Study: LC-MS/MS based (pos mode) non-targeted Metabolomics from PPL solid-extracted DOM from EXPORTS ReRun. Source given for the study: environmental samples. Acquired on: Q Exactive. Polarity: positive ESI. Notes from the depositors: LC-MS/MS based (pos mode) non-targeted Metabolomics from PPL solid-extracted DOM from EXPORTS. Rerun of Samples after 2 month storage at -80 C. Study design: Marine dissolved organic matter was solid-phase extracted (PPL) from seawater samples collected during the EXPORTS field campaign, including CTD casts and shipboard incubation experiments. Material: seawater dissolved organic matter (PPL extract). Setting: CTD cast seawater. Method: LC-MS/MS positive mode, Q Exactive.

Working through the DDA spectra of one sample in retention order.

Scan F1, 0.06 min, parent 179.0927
strong (>30%): 95.061 [C5H7N2+ loss of C3H4N2O] 137.082 [C6H9N4+ loss of C2H2O]
medium (5-30%): 68.050 [C4H6N+] 120.056 [C6H6N3+ loss of C2H5NO] 161.082 [C8H9N4+ loss of H2O] 179.092 [C8H11N4O+ precursor]
weak (<5%): 110.072 [C5H8N3+ loss of C3H3NO]
Result: The ion is C8H11N4O+.

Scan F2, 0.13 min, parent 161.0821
strong (>30%): 68.050 [C4H6N+ loss of C4H3N3] 93.045 [C5H5N2+ loss of C3H4N2] 120.056 [C6H6N3+ loss of C2H3N] 161.082 [C8H9N4+ precursor]
medium (5-30%): 54.035 [C3H4N+] 66.034 [C4H4N+ loss of C4H5N3] 67.030 [C3H3N2+ loss of C5H6N2] 69.045 [C3H5N2+ loss of C5H4N2] 79.030 [C4H3N2+ loss of C4H6N2] 92.050 [C6H6N+ loss of C2H3N3] 95.061 [C5H7N2+ loss of C3H2N2] 96.045 107.061 [C6H7N2+ loss of C2H2N2] 108.056 [C5H6N3+ loss of C3H3N] 111.056 119.061 [C7H7N2+ loss of CH2N2] 121.064 [C6H7N3+•] 133.065 134.071 [C7H8N3+ loss of HCN] 136.050
weak (<5%): 78.034 [C5H4N+ loss of C3H5N3] 94.053
Result: The ion is C8H9N4+.

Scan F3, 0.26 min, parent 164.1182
strong (>30%): 123.092 [C7H11N2+ loss of C2H3N] 164.118 [C9H14N3+ precursor]
medium (5-30%): 82.066 [C5H8N+ loss of C4H6N2] 116.053
weak (<5%): 88.022
Result: The ion is C9H14N3+.

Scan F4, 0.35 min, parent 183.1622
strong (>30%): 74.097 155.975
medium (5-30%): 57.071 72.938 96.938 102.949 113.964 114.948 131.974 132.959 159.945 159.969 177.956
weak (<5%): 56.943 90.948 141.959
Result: No confident match or formula.

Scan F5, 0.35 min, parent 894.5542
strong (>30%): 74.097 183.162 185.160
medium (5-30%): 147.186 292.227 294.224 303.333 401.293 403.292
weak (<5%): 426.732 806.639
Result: No annotation.

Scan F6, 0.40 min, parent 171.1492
strong (>30%): 72.045 [C3H6NO+ loss of C6H13N] 89.071 [C3H9N2O+ loss of C6H10] 171.149 [C9H19N2O+ precursor]
medium (5-30%): 55.055 [C4H7+] 83.086 [C6H11+ loss of C3H8N2O] 88.909 129.935 147.945
weak (<5%): 148.977
Result: Likely formula C9H18N2O ([M+H]+, ion C9H19N2O+).
Chance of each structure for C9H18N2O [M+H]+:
3-Cyclohexyl-1,1-dimethylurea, CN(C)C(=O)NC1CCCCC1, p=36%
not listed, p=64%

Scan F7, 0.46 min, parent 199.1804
strong (>30%): 74.097 [C4H12N+] 100.076 [C5H10NO+ loss of C6H13N]
medium (5-30%): 72.045 [C3H6NO+] 83.086 [C6H11+] 199.180 [C11H23N2O+ precursor]
weak (<5%): 146.961
Result: Likely formula C11H22N2O ([M+H]+, ion C11H23N2O+). Class: Organic carbonic acids and derivatives.
Chance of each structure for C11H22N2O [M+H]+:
3-cyclohexyl-1,1-diethylurea, CCN(CC)C(=O)NC1CCCCC1, p=20%
not listed, p=80%

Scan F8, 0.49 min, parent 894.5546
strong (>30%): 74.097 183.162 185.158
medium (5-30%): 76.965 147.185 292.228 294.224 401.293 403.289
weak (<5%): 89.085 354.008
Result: No confident match or formula.

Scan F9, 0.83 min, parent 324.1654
strong (>30%): 74.061 [C3H8NO+] 87.045 [C4H7O2+] 130.086 [C6H12NO2+] 292.139 306.155 [C13H24NO7+ loss of H2O]
medium (5-30%): 58.066 [C3H8N+] 73.065 [C4H9O+] 74.097 [C4H12N+] 85.029 [C4H5O2+] 88.076 [C4H10NO+] 94.065 [C6H8N+] 95.049 [C6H7O+] 98.061 [C5H8NO+] 112.076 [C6H10NO+] 115.039 [C5H7O3+] 116.071 [C5H10NO2+] 131.070 [C6H11O3+] 139.039 [C7H7O3+] 144.102 [C7H14NO2+] 146.081 [C6H12NO3+] 256.118 274.129 [C12H20NO6+ loss of CH6O2]
Result: Likely formula C13H25NO8 ([M+H]+, ion C13H26NO8+).

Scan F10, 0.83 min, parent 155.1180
strong (>30%): 58.066 [C3H8N+ loss of C5H7NO] 155.118 [C8H15N2O+ precursor]
medium (5-30%): 70.066 [C4H8N+ loss of C4H7NO] 81.070 [C6H9+ loss of C2H6N2O] 109.065 [C7H9O+ loss of CH6N2] 127.123 [C7H15N2+ loss of CO] 137.071
weak (<5%): 141.001 150.007
Result: The ion is C8H15N2O+.

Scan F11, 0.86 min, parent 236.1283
strong (>30%): 236.128 [C13H18NO3+ precursor]
medium (5-30%): 176.107 [C11H14NO+ loss of C2H4O2] 218.118 [C13H16NO2+ loss of H2O]
weak (<5%): 59.031 60.045 [C2H6NO+] 80.948 82.945 84.045 [C4H6NO+] 86.061 [C4H8NO+] 97.029 [C5H5O2+] 98.060 [C5H8NO+] 99.044 [C5H7O2+] 126.055 [C6H8NO2+] 136.062 138.055 [C7H8NO2+ loss of C6H10O] 162.092 [C10H12NO+ loss of C3H6O2] 172.096 [C8H14NO3+ loss of C5H4] 190.123 [C12H16NO+ loss of CH2O2] 192.102 [C11H14NO2+ loss of C2H4O] 212.950 218.081 218.154
Result: The ion is C13H18NO3+.

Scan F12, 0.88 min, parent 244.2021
strong (>30%): 114.092 [C6H12NO+] 131.118 [C6H15N2O+] 227.175 [C12H23N2O2+ loss of NH3] 244.202 [C12H26N3O2+ precursor]
medium (5-30%): 69.070 [C5H9+] 96.081 [C6H10N+]
Result: The ion is C12H26N3O2+.

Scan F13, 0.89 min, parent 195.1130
strong (>30%): 177.102 [C10H13N2O+ loss of H2O] 195.113 [C10H15N2O2+ precursor]
medium (5-30%): 136.076 [C8H10NO+ loss of C2H5NO] 177.066
weak (<5%): 135.044 [C8H7O2+ loss of C2H8N2] 135.080 [C9H11O+ loss of CH4N2O] 135.092 [C8H11N2+ loss of C2H4O2] 153.066 [C7H9N2O2+ loss of C3H6] 153.102 [C8H13N2O+ loss of C2H2O] 167.082 178.086
Result: The ion is C10H15N2O2+.
Chance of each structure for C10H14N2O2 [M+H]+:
Laccarin, CC(O)=C1C(O)=NC2C1=NCCC2C, p=11%
not listed, p=89%

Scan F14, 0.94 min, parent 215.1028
strong (>30%): 84.045 [C4H6NO+] 114.055 [C5H8NO2+] 126.055 [C6H8NO2+ loss of C3H7NO2] 156.066 [C7H10NO3+ loss of C2H5NO]
medium (5-30%): 60.045 [C2H6NO+] 68.050 [C4H6N+] 74.097 [C4H12N+] 86.060 [C4H8NO+] 87.056 [C3H7N2O+] 96.045 [C5H6NO+] 97.029 [C5H5O2+] 123.080 [C8H11O+ loss of CH4N2O3] 138.055 [C7H8NO2+ loss of C2H7NO2] 155.082 [C7H11N2O2+ loss of C2H4O2]
weak (<5%): 70.066 [C4H8N+] 110.061 [C6H8NO+] 125.071 141.067 170.118 173.093
Result: The ion is C9H15N2O4+.

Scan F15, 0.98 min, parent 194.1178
strong (>30%): 194.117 [C11H16NO2+ precursor]
medium (5-30%): 58.066 [C3H8N+] 85.029 [C4H5O2+] 93.070 [C7H9+] 107.086 [C8H11+ loss of C3H5NO2] 134.060 [C8H8NO+ loss of C3H8O] 135.045 [C8H7O2+ loss of C3H9N] 135.081 [C9H11O+ loss of C2H5NO] 148.075 [C9H10NO+ loss of C2H6O] 152.106 176.070 176.106 179.093
weak (<5%): 60.045 [C2H6NO+] 84.045 [C4H6NO+] 94.065 [C6H8N+] 126.090 135.054 148.112 [C10H14N+ loss of CH2O2] 150.091 166.086 [C9H12NO2+ loss of C2H4] 176.142
Result: The ion is C11H16NO2+.

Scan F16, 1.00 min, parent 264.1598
strong (>30%): 264.160 [C15H22NO3+ precursor]
medium (5-30%): 104.071 [C4H10NO2+] 111.045 [C6H7O2+] 129.055 [C6H9O3+] 196.097 [C10H14NO3+ loss of C5H8] 246.110
weak (<5%): 83.050 [C5H7O+] 85.029 [C4H5O2+] 86.061 [C4H8NO+] 87.045 [C4H7O2+] 128.071 [C6H10NO2+] 146.096 [C10H12N+] 168.066 [C8H10NO3+ loss of C7H12] 178.088 [C10H12NO2+ loss of C5H10O] 182.082 [C9H12NO3+ loss of C6H10] 190.087 [C11H12NO2+ loss of C4H10O] 202.124 [C13H16NO+ loss of C2H6O2] 204.102 [C12H14NO2+ loss of C3H8O] 214.108 218.118 [C13H16NO2+ loss of C2H6O] 232.119 247.110
Result: The ion is C15H22NO3+.

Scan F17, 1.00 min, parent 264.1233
strong (>30%): 264.124 [C14H18NO4+ precursor]
medium (5-30%): 85.029 [C4H5O2+] 104.071 [C4H10NO2+] 111.044 [C6H7O2+] 196.097 [C10H14NO3+ loss of C4H4O] 246.113 [C14H16NO3+ loss of H2O]
weak (<5%): 83.050 [C5H7O+] 86.061 [C4H8NO+] 98.061 [C5H8NO+] 110.060 [C6H8NO+] 128.071 [C6H10NO2+] 129.055 [C6H9O3+] 160.112 [C11H14N+] 164.071 [C9H10NO2+] 168.066 [C8H10NO3+ loss of C6H8O] 182.082 [C9H12NO3+ loss of C5H6O] 186.091 [C12H12NO+ loss of C2H6O3] 204.102 [C12H14NO2+ loss of C2H4O2] 218.118 [C13H16NO2+ loss of CH2O2] 220.192 232.118 246.151
Result: The ion is C14H18NO4+.

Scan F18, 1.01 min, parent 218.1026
strong (>30%): 126.055 [C6H8NO2+ loss of C3H8O3] 138.055 [C7H8NO2+ loss of C2H8O3]
medium (5-30%): 84.045 [C4H6NO+] 96.045 [C5H6NO+] 98.061 [C5H8NO+] 111.044 [C6H7O2+] 140.070 [C7H10NO2+ loss of C2H6O3] 158.060 158.081 [C7H12NO3+ loss of C2H4O2] 168.066 [C8H10NO3+ loss of CH6O2] 194.941
weak (<5%): 60.045 83.050 [C5H7O+] 85.029 [C4H5O2+] 97.028 109.029 144.065 [C6H10NO3+ loss of C3H6O2] 152.070 159.067 182.081 200.107
Result: The ion is C9H16NO5+.
Chance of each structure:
COC1C(O)C(CO)OC(O)C1NC(C)=O as [M+H-H2O]+, p=7%
COCC1OC(O)C(NC(C)=O)C(O)C1O as [M+H-H2O]+, p=5%
COC1C(CO)OC(O)C(NC(C)=O)C1O as [M+H-H2O]+, p=4%
COC1C2COC(O2)C(NC(C)=O)C1O as [M+H]+, p=3%
not listed, p=81%

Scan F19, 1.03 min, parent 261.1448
strong (>30%): 128.071 [C6H10NO2+] 169.097 [C8H13N2O2+ loss of C3H8O3] 170.081 [C8H12NO3+ loss of C3H9NO2]
medium (5-30%): 60.045 [C2H6NO+] 72.045 [C3H6NO+] 74.060 [C3H8NO+] 84.045 [C4H6NO+] 86.061 [C4H8NO+] 98.061 [C5H8NO+] 110.060 [C6H8NO+] 111.044 [C6H7O2+] 114.055 [C5H8NO2+] 125.071 [C6H9N2O+] 126.055 [C6H8NO2+] 140.070 [C7H10NO2+] 147.013 152.071 [C8H10NO2+] 173.030 201.060 201.123 219.161 229.117
Result: Likely formula C11H20N2O5 ([M+H]+, ion C11H21N2O5+).

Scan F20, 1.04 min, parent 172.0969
strong (>30%): 58.066 [C3H8N+]
medium (5-30%): 59.050 [C3H7O+] 96.045 [C5H6NO+ loss of C3H8O2] 113.060 [C6H9O2+ loss of C2H5NO] 144.102 [C7H14NO2+ loss of CO] 148.977 172.097 [C8H14NO3+ precursor]
weak (<5%): 85.065 154.086 [C8H12NO2+ loss of H2O]
Result: The ion is C8H14NO3+.

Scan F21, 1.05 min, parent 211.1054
strong (>30%): 211.106 [C8H16N2NaO3+ precursor]
medium (5-30%): 148.977 152.071 [C8H10NO2+ loss of H6NNaO] 169.097 [C8H13N2O2+ loss of H3NaO] 193.098
weak (<5%): 58.066 [C3H8N+] 81.070 [C6H9+] 95.050 [C6H7O+] 95.086 [C7H11+] 98.060 [C5H8NO+] 99.935 107.951 109.065 [C7H9O+] 110.060 [C6H8NO+] 124.075 [C7H10NO+ loss of CH6NNaO2] 130.966 151.087 [C8H11N2O+ loss of H5NaO2] 166.086 179.081 183.113 194.082
Result: The ion is C8H16N2NaO3+. Another ion of the same compound would help confirm this.

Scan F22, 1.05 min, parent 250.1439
strong (>30%): 250.144 [C14H20NO3+ precursor]
medium (5-30%): 126.055 [C6H8NO2+] 138.055 [C7H8NO2+]
weak (<5%): 60.045 [C2H6NO+] 98.060 [C5H8NO+] 111.044 [C6H7O2+] 113.060 [C6H9O2+] 140.071 [C7H10NO2+] 141.054 [C7H9O3+] 158.081 [C7H12NO3+ loss of C7H8] 172.096 [C8H14NO3+ loss of C6H6] 176.107 [C11H14NO+ loss of C3H6O2] 182.081 [C9H12NO3+ loss of C5H8] 190.086 190.123 [C12H16NO+ loss of C2H4O2] 204.102 [C12H14NO2+ loss of C2H6O] 204.139 [C13H18NO+ loss of CH2O2] 206.117 218.103 222.279 232.096 232.133 [C14H18NO2+ loss of H2O]
Result: The ion is C14H20NO3+.

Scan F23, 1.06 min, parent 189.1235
strong (>30%): 58.066 [C3H8N+] 144.102 [C7H14NO2+ loss of CH3NO]
medium (5-30%): 59.050 [C3H7O+] 172.097 [C8H14NO3+ loss of NH3]
Result: The ion is C8H17N2O3+. Class: Carboxylic acids and derivatives.

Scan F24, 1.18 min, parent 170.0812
strong (>30%): 83.050 [C5H7O+ loss of C3H5NO2] 111.044 [C6H7O2+ loss of C2H5NO] 128.071 [C6H10NO2+ loss of C2H2O]
medium (5-30%): 55.055 [C4H7+] 60.045 [C2H6NO+] 82.066 [C5H8N+ loss of C3H4O3] 84.045 [C4H6NO+ loss of C4H6O2] 86.061 [C4H8NO+ loss of C4H4O2] 98.061 [C5H8NO+ loss of C3H4O2] 110.060 [C6H8NO+ loss of C2H4O2] 124.075 [C7H10NO+ loss of CH2O2] 152.034 152.071 [C8H10NO2+ loss of H2O] 170.081 [C8H12NO3+ precursor]
weak (<5%): 67.055 92.050 [C6H6N+ loss of C2H6O3] 93.058 96.045 100.076 [C5H10NO+ loss of C3H2O2] 126.055 128.951 146.961
Result: The ion is C8H12NO3+. May be an in-source fragment.

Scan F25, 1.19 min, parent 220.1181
strong (>30%): 111.044 [C6H7O2+] 128.071 [C6H10NO2+ loss of C3H8O3] 170.081 [C8H12NO3+ loss of CH6O2]
medium (5-30%): 60.045 [C2H6NO+] 82.065 [C5H8N+] 83.049 [C5H7O+] 84.045 [C4H6NO+] 86.060 [C4H8NO+] 96.044 [C5H6NO+] 110.060 [C6H8NO+] 114.055 [C5H8NO2+] 126.055 [C6H8NO2+ loss of C3H10O3] 152.071 [C8H10NO2+ loss of CH8O3] 174.127 188.091 202.122 203.081
weak (<5%): 72.045 98.060 [C5H8NO+] 100.076 156.065 189.066
Result: Likely formula C9H17NO5 ([M+H]+, ion C9H18NO5+). Class: Organooxygen compounds.
